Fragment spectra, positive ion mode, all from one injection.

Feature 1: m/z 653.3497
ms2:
  451.2283: 1000  # C22H36NaO8+
  653.3450: 584  # C32H54NaO12+ precursor
  465.2435: 523  # C23H38NaO8+
  225.1089: 151  # C10H18NaO4+
  429.2473: 71  # C22H37O8+
  211.0934: 71  # C9H16NaO4+
  184.0724: 64
  203.1270: 63  # C10H19O4+
  443.2598: 46  # C21H40NaO8+
  125.0955: 35
  437.2110: 27
  265.1400: 22
ID: Ion C32H54NaO12+, likely [M+Na]+ of C32H54O12; structure open. Confidence 0.98. Observed at 607 s.

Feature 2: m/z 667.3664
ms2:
  465.2442: 1000  # C23H38NaO8+
  667.3634: 323  # C33H56NaO12+ precursor
  225.1090: 166  # C10H18NaO4+
  466.2474: 125
  443.2631: 68  # C23H39O8+
  203.1272: 60  # C10H19O4+
  125.0956: 30
  479.2592: 29
  184.0723: 28
  451.2296: 26
ID: Ion C33H56NaO12+, likely [M+Na]+ of C33H56O12; structure open. Confidence 0.98. Observed at 615 s.
Structure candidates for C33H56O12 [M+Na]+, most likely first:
- COC(=O)CCCCCCCC(=O)OCC(COC(=O)CCCCCCCC(=O)OC)OC(=O)CCCCCCCC(=O)OC (in silico) (20%)
- something else (80%)

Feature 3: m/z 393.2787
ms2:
  393.2773: 1000  # C27H37O2+ precursor
  375.2668: 429  # C27H35O+ loss of H2O
  265.1579: 395  # C19H21O+
  281.1526: 268  # C19H21O2+
  199.1110: 266  # C14H15O+
  237.1266: 238  # C17H17O+
  69.0694: 186  # C5H9+
  111.1163: 169  # C8H15+
  263.1424: 161  # C19H19O+
  173.0952: 120  # C12H13O+
  183.1161: 75  # C14H15+
  227.1424: 73  # C16H19O+
  163.1476: 70  # C12H19+
  213.1263: 66  # C15H17O+
  283.1684: 64  # C19H23O2+
  225.1272: 61  # C16H17O+
  149.1321: 56  # C11H17+
  109.1006: 50  # C8H13+
ID: Ion formula C27H37O2+; adduct and structure open. Confidence 0.97. Observed at 624 s.

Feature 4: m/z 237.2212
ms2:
  237.2200: 1000  # C16H29O+ precursor
  167.1420: 27  # C11H19O+ loss of C5H10
  153.1266: 22  # C10H17O+ loss of C6H12
  195.1154: 22
  219.2093: 20  # C16H27+ loss of H2O
  139.1111: 20  # C9H15O+ loss of C7H14
  111.0798: 17  # C7H11O+
  125.0951: 16  # C8H13O+
  181.1580: 16  # C12H21O+ loss of C4H8
  123.1160: 15  # C9H15+
  109.1007: 14  # C8H13+
  209.1317: 13
  222.1387: 12
  95.0847: 11  # C7H11+
  135.1157: 11  # C10H15+
  179.1780: 10  # C13H23+ loss of C3H6O
  85.1005: 10  # C6H13+
  107.0848: 9  # C8H11+
ID: Ion formula C16H29O+; adduct and structure open. Confidence 0.98. Observed at 626 s.

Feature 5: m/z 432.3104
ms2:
  414.2982: 1000  # C26H40NO3+ loss of H2O
  432.3105: 414  # C26H42NO4+ precursor
  396.2881: 262  # C26H38NO2+ loss of 2 H2O
  192.1373: 218  # C12H18NO+
  179.1420: 213  # C12H19O+
  320.2567: 128  # C20H34NO2+
  109.1005: 110  # C8H13+
  290.2104: 88  # C18H28NO2+
  163.1108: 86  # C11H15O+
  147.0802: 86  # C10H11O+
  291.2308: 82  # C19H31O2+
  193.1212: 81  # C12H17O2+
  149.1316: 77  # C11H17+
  189.1632: 71  # C14H21+
  151.1106: 69  # C10H15O+
  303.2320: 68
  213.1621: 67  # C16H21+
  338.2682: 67  # C20H36NO3+ loss of C6H6O
ID: Ion formula C26H42NO4+; adduct and structure open. Confidence 0.99. Observed at 633 s.

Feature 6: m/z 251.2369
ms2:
  251.2359: 1000  # C17H31O+ precursor
  125.0955: 33  # C8H13O+
  195.1738: 31  # C13H23O+ loss of C4H8
  109.1006: 31  # C8H13+
  233.2252: 30  # C17H29+ loss of H2O
  95.0849: 27  # C7H11+
  121.1006: 22  # C9H13+
  141.1268: 19  # C9H17O+
  181.1581: 17  # C12H21O+ loss of C5H10
  81.0694: 14  # C6H9+
  193.1940: 13  # C14H25+ loss of C3H6O
  111.0798: 11  # C7H11O+
  123.1162: 11  # C9H15+
  135.1162: 11  # C10H15+
  71.0850: 11  # C5H11+
  157.1580: 10  # C10H21O+ loss of C7H10
  107.0850: 10  # C8H11+
  69.0330: 10  # C4H5O+
ID: Ion C17H31O+, likely [M+H]+ of C17H30O; structure open. Confidence 0.91. Observed at 638 s.
Structure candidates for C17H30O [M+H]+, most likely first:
- 5,5-dimethyl-3-nonylcyclohex-2-en-1-one, CCCCCCCCCC1=CC(=O)CC(C)(C)C1 (26%)
- something else (74%)

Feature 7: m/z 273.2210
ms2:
  273.2198: 1000  # C19H29O+ precursor
  229.1938: 46  # C17H25+ loss of C2H4O
  255.2093: 46  # C19H27+ loss of H2O
  201.1627: 42  # C15H21+ loss of C4H8O
  173.1317: 34  # C13H17+
  245.1889: 28  # C17H25O+ loss of C2H4
  231.2094: 28  # C17H27+ loss of C2H2O
  199.1470: 14  # C15H19+ loss of C4H10O
  111.0796: 13  # C7H11O+
  258.1971: 12  # C18H26O+•
  149.0952: 12  # C10H13O+
  135.0794: 12  # C9H11O+
  97.0639: 11  # C6H9O+
  177.1633: 11  # C13H21+ loss of C6H8O
  159.1161: 10  # C12H15+
  135.1156: 9  # C10H15+
  213.1621: 9  # C16H21+ loss of C3H8O
  147.1158: 9  # C11H15+
ID: Ion formula C19H29O+; adduct and structure open. Confidence 1.00. Observed at 645 s.

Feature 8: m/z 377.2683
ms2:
  345.2409: 1000  # C22H33O3+ loss of CH4O
  289.2149: 330  # C19H29O2+ loss of C4H8O2
  261.1837: 269  # C17H25O2+
  135.1162: 200  # C10H15+
  153.1267: 195  # C10H17O+
  231.1579: 177  # C12H23O4+
  317.2462: 139  # C21H33O2+ loss of C2H4O2
  203.1423: 65  # C14H19O+
  191.1059: 52  # C12H15O2+
  163.1109: 50  # C11H15O+
  163.1473: 48  # C12H19+
  175.1111: 46  # C12H15O+
  259.1892: 42  # C14H27O4+
  331.2619: 39
  149.0954: 38
  177.1264: 38
  181.1580: 34
  181.1216: 33
ID: Ion formula C23H37O4+; adduct and structure open. Confidence 0.99. Observed at 655 s.

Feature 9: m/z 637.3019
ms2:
  545.2525: 1000  # C34H33N4O3+ loss of C3H8O3
  605.2733: 340  # C36H37N4O5+ loss of CH4O
  546.2554: 303
  573.2473: 238  # C35H33N4O4+ loss of C2H8O2
  637.2991: 189  # C37H41N4O6+ precursor
  606.2766: 108
  563.2628: 77  # C34H35N4O4+ loss of C3H6O2
  574.2504: 65
  459.2158: 49
  577.2782: 28
  578.2826: 21
  564.2670: 20
ID: Ion C37H41N4O6+, likely [M+H]+ of C37H40N4O6; structure open. Likely class: Tetrapyrroles and derivatives. Confidence 0.99. Observed at 668 s.
Structure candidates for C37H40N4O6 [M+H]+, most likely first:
- C=Cc1c(C)c2cc3[nH]c(cc4nc(c(CC(=O)OC)c5nc(cc1[nH]2)C(C)=C5C(=O)OC)C(CCC(=O)OC)C4C)c(C)c3C=C (33%)
- C=Cc1cc2cc3[nH]c(cc4nc(cc5nc(cc1[nH]2)C(C)=C5CCC(=O)OC)C(CCC(=O)OC)=C4C)c(C)c3CCC(=O)OC (3%)
- something else (64%)

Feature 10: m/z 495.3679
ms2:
  363.2879: 1000  # C23H39O3+
  439.2015: 832
  303.2671: 667  # C21H35O+
  383.1385: 583
  399.3232: 366  # C27H43O2+ loss of C2H8O4
  385.3078: 337  # C26H41O2+
  361.2729: 300  # C23H37O3+
  367.2981: 273  # C26H39O+
  157.0851: 185  # C8H13O3+
  445.3299: 176  # C28H45O4+ loss of CH6O2
  427.3177: 174  # C28H43O3+ loss of CH8O3
  395.2916: 165  # C27H39O2+
  327.0768: 164
  325.2868: 147
  285.2559: 147  # C21H33+
  477.3558: 125  # C29H49O5+ loss of H2O
  95.0848: 120  # C7H11+
  417.3331: 112  # C27H45O3+ loss of C2H6O3
ID: Ion C29H51O6+, likely [M+H]+ of C29H50O6; structure open. Confidence 0.93. Observed at 672 s.

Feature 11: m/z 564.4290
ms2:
  306.2086: 1000  # C15H32NO3S+
  324.2191: 695  # C15H34NO4S+
  124.0058: 151  # C2H6NO3S+
  528.4060: 106  # C30H58NO4S+ loss of 2 H2O
  546.4172: 52  # C30H60NO5S+ loss of H2O
  89.0591: 33
  95.0850: 31
  133.0854: 31
  227.2001: 30
  320.2231: 24
  224.2355: 24
  109.1010: 24
ID: Ion C30H62NO6S+, likely [M+H]+ of C30H61NO6S; structure open. Likely class: Fatty Acyls. Confidence 0.99. Observed at 672 s.
Structure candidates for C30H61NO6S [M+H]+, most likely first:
- CCCCCCCCCCCCCC(O)C(=O)NC(CS(=O)(=O)O)C(O)CCCCCCCCCCCC (13%)
- something else (87%)

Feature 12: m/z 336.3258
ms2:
  319.2983: 1000  # C22H39O+ loss of NH3
  301.2878: 649  # C22H37+ loss of H2O + NH3
  336.3250: 639  # C22H42NO+ precursor
  95.0850: 242  # C7H11+
  109.1007: 204  # C8H13+
  97.1006: 159  # C7H13+
  81.0683: 148
  123.1163: 136  # C9H15+
  135.1162: 111  # C10H15+
  83.0839: 109
  149.1318: 106  # C11H17+
  133.1007: 105  # C10H13+
  121.1007: 105  # C9H13+
  111.1163: 98  # C8H15+
  114.0908: 93  # C6H12NO+
  137.1319: 90  # C10H17+
  128.1063: 89  # C7H14NO+
  161.1318: 87  # C12H17+
ID: Ion formula C22H42NO+; adduct and structure open. Confidence 0.99. Observed at 687 s.

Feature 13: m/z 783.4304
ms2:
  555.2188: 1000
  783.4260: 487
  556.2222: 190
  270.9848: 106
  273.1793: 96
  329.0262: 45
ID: Unassigned. Observed at 724 s.

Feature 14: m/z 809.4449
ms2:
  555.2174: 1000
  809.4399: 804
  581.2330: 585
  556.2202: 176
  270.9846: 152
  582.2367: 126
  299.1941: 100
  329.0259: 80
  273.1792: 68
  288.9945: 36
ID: No confident match or formula. Observed at 741 s.

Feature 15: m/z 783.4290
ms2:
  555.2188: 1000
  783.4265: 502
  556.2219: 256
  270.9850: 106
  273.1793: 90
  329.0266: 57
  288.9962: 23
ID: No confident match or formula. Observed at 750 s.

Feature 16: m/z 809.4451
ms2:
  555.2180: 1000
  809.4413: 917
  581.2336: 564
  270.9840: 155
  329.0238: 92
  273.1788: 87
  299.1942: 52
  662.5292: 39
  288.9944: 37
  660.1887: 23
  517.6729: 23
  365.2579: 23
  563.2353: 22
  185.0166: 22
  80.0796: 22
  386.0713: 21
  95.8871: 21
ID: Unknown. Observed at 756 s.

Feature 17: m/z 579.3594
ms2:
  327.0762: 1000  # C18H16O4P+
  453.2165: 648  # C27H34O4P+
  579.3562: 128  # C36H52O4P+ precursor
  71.0849: 98  # C5H11+
  85.1005: 55  # C6H13+
  320.2261: 22
ID: Ion C36H52O4P+, likely [M+H]+ of C36H51O4P; structure open. Likely class: Organic phosphoric acids and derivatives. Confidence 0.97. Observed at 762 s.
Structure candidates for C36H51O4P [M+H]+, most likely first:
- bis(4-nonylphenyl) phenyl phosphate, CCCCCCCCCc1ccc(OP(=O)(Oc2ccccc2)Oc2ccc(CCCCCCCCC)cc2)cc1 (5%)
- bis(2-nonylphenyl) phenyl phosphate, CCCCCCCCCc1ccccc1OP(=O)(Oc1ccccc1)Oc1ccccc1CCCCCCCCC (5%)
- something else (90%)

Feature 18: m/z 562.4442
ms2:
  562.4423: 1000  # C32H61NNaO5+ precursor
  334.2341: 114  # C18H33NNaO3+
  348.2496: 69  # C19H35NNaO3+
  320.2185: 60  # C17H31NNaO3+
  335.2376: 22
  349.2530: 14
  321.2220: 11
ID: Ion C32H61NNaO5+, likely [M+Na]+ of C32H61NO5; structure open. Likely class: Carboxylic acids and derivatives. Confidence 0.97. Observed at 770 s.
Structure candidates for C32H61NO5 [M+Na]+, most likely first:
- 2-(8-tetradecanoyloxyhexadecanoylamino)acetic acid, CCCCCCCCCCCCCC(=O)OC(CCCCCCCC)CCCCCCC(=O)NCC(=O)O (14%)
- CC(C)CCCCCCCCCCC(=O)OC(CCCCCCCCCCC(C)C)CC(=O)NCC(=O)O (7%)
- CCCCCCCCCCCCCC(=O)OC(CCCCCCCCCCCCC)CC(=O)NCC(=O)O (in silico) (6%)
- something else (73%)

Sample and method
Source given for the study: environmental samples
Instrument: LTQ Orbitrap Elite
Material: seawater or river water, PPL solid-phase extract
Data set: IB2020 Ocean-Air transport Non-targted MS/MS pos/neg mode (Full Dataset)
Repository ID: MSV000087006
